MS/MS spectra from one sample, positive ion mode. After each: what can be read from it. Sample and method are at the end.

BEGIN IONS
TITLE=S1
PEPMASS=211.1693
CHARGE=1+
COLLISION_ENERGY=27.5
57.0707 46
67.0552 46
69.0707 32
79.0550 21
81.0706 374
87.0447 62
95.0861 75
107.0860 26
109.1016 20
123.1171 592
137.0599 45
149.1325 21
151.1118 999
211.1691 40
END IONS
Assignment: Fragments: 151.1118 C10H15O+, 123.1171 C9H15+, 95.0861 C7H11+, 81.0706 C6H9+. The ion is C13H23O2+. Confidence 1.00.

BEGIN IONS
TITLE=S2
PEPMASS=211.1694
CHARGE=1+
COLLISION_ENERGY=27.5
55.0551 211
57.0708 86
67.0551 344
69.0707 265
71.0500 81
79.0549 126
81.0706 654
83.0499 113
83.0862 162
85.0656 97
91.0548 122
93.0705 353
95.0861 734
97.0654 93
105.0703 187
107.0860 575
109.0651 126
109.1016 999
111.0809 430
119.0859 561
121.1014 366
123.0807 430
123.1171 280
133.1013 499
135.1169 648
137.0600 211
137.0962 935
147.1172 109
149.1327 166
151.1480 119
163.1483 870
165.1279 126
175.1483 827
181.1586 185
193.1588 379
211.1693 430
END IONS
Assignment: Fragments: 137.0962 C9H13O+, 109.1016 C8H13+. The ion is C13H23O2+. Confidence 1.00.

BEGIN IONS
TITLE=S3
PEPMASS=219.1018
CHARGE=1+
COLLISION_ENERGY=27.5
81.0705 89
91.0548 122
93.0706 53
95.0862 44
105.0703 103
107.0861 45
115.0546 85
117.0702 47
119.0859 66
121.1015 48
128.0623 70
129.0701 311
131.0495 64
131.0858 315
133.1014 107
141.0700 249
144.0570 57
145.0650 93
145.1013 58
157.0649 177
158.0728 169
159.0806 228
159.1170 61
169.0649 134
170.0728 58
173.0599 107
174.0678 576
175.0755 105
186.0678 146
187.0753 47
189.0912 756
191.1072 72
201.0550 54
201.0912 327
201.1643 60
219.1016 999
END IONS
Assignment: Fragments: 201.0912 C13H13O2+, 189.0912 C12H13O2+, 159.0806 C11H11O+, 141.0700 C11H9+, 131.0858 C10H11+, 129.0701 C10H9+. The ion is C13H15O3+. Confidence 1.00.

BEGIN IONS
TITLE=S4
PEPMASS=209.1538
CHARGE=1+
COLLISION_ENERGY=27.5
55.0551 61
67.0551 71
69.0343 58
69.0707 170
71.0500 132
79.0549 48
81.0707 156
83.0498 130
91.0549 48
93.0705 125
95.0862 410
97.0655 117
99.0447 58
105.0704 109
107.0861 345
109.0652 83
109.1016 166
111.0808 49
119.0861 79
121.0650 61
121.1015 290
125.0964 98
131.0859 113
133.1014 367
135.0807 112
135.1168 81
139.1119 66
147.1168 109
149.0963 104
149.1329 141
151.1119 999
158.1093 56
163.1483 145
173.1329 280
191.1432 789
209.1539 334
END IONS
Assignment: Fragment formulas: 191.1432 C13H19O+, 151.1119 C10H15O+. The ion is C13H21O2+. Confidence 1.00.

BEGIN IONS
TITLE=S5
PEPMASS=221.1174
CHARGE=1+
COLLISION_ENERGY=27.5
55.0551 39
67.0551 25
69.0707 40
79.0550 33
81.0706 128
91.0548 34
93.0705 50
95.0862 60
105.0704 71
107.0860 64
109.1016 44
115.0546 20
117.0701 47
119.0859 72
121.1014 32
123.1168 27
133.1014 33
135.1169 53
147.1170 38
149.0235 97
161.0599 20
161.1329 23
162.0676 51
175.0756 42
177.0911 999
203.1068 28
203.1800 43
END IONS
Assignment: Peaks explained: 177.0911 C11H13O2+, 149.0235 C8H5O3+, 119.0859 C9H11+, 81.0706 C6H9+. The ion is C13H17O3+. Confidence 1.00.
Chance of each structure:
COc1cc(CCC=O)cc2c1OC(C)C2 as [M+H]+ (0.17)
2-methoxy-6-(oxiran-2-ylmethyl)-4-prop-2-enylphenol, C=CCc1cc(CC2CO2)c(O)c(OC)c1 as [M+H]+ (0.06)
3-(2-hydroxy-3-methoxy-5-prop-2-enylphenyl)propane-1,2-diol, C=CCc1cc(CC(O)CO)c(O)c(OC)c1 as [M+H-H2O]+ (0.05)
not listed (0.72)

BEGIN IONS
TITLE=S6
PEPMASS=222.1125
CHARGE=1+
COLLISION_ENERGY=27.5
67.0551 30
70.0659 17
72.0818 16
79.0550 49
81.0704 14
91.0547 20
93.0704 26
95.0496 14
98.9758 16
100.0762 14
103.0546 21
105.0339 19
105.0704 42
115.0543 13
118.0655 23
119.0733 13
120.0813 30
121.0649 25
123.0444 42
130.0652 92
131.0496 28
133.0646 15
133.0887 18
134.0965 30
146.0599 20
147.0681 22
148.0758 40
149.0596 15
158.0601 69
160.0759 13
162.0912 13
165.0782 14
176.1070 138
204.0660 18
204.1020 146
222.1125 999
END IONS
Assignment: Main product ions: 204.1020 C12H14NO2+, 176.1070 C11H14NO+, 158.0601 C10H8NO+, 130.0652 C9H8N+, 105.0704 C8H9+, 79.0550 C6H7+. The ion is C12H16NO3+. Confidence 0.99.

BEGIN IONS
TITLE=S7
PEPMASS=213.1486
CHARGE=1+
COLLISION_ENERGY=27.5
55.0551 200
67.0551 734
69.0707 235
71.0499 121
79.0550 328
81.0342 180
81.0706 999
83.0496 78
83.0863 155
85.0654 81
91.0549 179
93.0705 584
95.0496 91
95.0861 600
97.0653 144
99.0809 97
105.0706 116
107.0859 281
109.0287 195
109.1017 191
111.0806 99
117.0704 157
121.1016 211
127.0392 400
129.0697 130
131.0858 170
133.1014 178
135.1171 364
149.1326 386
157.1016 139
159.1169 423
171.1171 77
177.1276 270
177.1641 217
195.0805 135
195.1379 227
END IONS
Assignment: Peaks explained: 95.0861 C7H11+, 93.0705 C7H9+, 81.0706 C6H9+, 67.0551 C5H7+. The ion is C12H21O3+. Confidence 1.00.
Chance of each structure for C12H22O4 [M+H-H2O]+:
Dodecanedioic acid, O=C(O)CCCCCCCCCCC(=O)O (0.13)
not listed (0.87)

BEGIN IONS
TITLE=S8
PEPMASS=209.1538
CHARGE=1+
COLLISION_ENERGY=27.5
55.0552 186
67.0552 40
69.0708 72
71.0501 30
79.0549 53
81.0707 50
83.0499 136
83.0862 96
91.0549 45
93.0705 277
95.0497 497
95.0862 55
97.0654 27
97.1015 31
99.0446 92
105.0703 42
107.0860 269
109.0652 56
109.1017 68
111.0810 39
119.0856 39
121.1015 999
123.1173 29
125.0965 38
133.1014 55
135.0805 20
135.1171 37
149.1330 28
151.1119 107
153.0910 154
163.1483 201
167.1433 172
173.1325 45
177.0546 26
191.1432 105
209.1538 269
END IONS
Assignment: Fragment formulas: 121.1015 C9H13+, 95.0497 C6H7O+, 93.0705 C7H9+. The ion is C13H21O2+. Confidence 1.00.

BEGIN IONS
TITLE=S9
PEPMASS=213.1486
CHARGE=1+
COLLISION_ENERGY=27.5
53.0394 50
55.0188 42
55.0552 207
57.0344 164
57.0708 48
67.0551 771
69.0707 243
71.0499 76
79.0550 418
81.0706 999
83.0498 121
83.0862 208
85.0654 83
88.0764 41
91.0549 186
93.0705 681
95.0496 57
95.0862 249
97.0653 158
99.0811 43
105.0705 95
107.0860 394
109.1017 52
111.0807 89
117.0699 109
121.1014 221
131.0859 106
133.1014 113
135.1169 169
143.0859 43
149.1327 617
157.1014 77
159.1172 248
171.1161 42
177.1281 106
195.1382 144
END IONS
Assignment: Peaks explained: 81.0706 C6H9+, 67.0551 C5H7+. The ion is C12H21O3+. Confidence 1.00.
Chance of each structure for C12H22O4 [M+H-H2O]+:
Dodecanedioic acid, O=C(O)CCCCCCCCCCC(=O)O (0.13)
not listed (0.87)

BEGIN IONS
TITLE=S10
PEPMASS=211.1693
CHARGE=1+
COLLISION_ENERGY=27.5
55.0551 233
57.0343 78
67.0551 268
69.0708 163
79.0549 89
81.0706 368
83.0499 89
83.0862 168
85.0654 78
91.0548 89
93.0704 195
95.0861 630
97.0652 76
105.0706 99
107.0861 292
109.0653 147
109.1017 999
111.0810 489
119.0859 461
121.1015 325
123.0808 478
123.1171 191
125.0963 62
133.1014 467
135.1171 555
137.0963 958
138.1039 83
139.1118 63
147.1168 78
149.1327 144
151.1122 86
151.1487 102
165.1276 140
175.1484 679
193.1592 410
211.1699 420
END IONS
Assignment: The ion is C13H23O2+. Confidence 1.00.

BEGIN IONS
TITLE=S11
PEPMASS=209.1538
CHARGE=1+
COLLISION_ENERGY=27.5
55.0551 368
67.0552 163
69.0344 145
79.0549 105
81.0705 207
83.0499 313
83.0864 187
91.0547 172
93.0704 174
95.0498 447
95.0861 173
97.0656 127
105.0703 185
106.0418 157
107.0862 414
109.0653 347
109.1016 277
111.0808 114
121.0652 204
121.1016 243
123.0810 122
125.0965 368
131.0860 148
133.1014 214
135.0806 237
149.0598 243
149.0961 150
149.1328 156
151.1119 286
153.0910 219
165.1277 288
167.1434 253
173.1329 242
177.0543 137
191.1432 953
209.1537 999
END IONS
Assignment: Assigned ions: 191.1432 C13H19O+, 125.0965 C8H13O+, 109.0653 C7H9O+, 107.0862 C8H11+, 95.0498 C6H7O+, 55.0551 C4H7+. C13H21O2+; most likely C13H20O2 as [M+H]+. No structure assigned. Confidence 0.84.

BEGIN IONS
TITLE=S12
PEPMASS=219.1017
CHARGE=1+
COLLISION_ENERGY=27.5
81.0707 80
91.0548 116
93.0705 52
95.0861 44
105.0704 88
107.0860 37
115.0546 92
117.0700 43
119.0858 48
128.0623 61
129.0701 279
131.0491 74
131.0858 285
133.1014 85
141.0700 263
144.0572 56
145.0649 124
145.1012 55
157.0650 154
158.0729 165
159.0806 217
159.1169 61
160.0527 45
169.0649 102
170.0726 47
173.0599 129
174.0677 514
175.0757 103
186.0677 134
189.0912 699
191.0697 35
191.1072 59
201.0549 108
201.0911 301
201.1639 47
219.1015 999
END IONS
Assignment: Fragments: 201.0911 C13H13O2+, 189.0912 C12H13O2+, 159.0806 C11H11O+, 141.0700 C11H9+, 131.0858 C10H11+, 129.0701 C10H9+. The ion is C13H15O3+. Confidence 1.00.

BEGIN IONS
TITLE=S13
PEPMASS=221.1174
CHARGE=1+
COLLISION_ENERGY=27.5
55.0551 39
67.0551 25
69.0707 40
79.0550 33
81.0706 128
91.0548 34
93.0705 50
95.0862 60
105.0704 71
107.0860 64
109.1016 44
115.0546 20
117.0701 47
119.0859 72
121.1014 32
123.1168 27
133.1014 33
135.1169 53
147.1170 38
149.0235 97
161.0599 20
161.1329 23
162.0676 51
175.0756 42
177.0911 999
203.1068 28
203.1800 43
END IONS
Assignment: Main product ions: 177.0911 C11H13O2+, 149.0235 C8H5O3+, 81.0706 C6H9+. The ion is C13H17O3+. Confidence 1.00.
Chance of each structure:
COc1cc(CCC=O)cc2c1OC(C)C2 as [M+H]+ (0.17)
2-methoxy-6-(oxiran-2-ylmethyl)-4-prop-2-enylphenol, C=CCc1cc(CC2CO2)c(O)c(OC)c1 as [M+H]+ (0.06)
3-(2-hydroxy-3-methoxy-5-prop-2-enylphenyl)propane-1,2-diol, C=CCc1cc(CC(O)CO)c(O)c(OC)c1 as [M+H-H2O]+ (0.05)
not listed (0.72)

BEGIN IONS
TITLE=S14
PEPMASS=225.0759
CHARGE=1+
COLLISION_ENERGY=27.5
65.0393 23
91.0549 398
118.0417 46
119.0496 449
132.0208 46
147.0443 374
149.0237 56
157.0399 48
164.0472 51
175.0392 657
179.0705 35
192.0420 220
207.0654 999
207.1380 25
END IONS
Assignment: Main product ions: 207.0654 C11H11O4+, 175.0392 C10H7O3+, 119.0496 C8H7O+. [M+H]+, C11H12O5, COc1cc(C=CC(=O)O)cc(OC)c1O, Sinapic acid [level 2].

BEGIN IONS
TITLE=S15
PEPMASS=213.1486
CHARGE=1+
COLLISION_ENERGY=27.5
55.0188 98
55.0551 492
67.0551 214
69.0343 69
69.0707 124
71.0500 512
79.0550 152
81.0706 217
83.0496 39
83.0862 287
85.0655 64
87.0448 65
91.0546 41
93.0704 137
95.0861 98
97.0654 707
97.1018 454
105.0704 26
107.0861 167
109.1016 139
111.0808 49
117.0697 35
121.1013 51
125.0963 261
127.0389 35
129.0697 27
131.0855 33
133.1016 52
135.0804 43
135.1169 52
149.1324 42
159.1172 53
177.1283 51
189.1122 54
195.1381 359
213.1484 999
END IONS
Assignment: Main product ions: 97.0654 C6H9O+, 71.0500 C4H7O+, 55.0551 C4H7+. The ion is C12H21O3+. Confidence 1.00.

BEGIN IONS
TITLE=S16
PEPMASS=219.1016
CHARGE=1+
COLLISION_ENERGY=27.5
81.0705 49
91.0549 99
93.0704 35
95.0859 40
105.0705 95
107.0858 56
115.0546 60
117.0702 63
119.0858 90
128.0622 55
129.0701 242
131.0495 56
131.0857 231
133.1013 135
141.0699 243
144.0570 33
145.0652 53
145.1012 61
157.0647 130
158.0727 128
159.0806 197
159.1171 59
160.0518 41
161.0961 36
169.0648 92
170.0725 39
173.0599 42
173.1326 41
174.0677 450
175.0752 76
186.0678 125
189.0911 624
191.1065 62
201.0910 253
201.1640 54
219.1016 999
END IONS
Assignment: Assigned ions: 201.0910 C13H13O2+, 189.0911 C12H13O2+, 141.0699 C11H9+, 129.0701 C10H9+. The ion is C13H15O3+. Confidence 1.00.

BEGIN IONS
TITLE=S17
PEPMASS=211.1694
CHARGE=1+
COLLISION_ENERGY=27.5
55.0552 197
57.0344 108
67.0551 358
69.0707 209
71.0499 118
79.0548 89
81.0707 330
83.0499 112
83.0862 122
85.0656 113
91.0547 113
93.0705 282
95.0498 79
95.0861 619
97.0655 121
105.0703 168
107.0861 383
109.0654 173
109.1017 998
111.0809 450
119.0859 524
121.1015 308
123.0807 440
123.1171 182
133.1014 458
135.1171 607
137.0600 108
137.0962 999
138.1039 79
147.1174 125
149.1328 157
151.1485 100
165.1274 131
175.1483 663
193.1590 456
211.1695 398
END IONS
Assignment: Assigned ions: 137.0962 C9H13O+, 109.1017 C8H13+. The ion is C13H23O2+. Confidence 1.00.

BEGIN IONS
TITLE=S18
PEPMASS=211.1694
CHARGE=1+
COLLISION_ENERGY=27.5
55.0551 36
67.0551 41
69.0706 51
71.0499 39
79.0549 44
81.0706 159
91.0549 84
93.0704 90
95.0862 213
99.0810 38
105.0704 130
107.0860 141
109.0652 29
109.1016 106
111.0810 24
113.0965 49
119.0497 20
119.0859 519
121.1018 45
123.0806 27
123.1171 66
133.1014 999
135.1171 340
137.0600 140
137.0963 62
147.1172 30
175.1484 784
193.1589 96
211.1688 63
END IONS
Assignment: Fragments: 175.1484 C13H19+, 135.1171 C10H15+, 133.1014 C10H13+. C13H23O2+; most likely C13H22O2 as [M+H]+. No structure assigned. Confidence 0.93.

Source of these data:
Species named by the depositors: Forsythia viridissima
Instrument: Q Exactive
Dataset: Reference metabolome of Forsythia viridissima, several tissues, redundant spectra removed
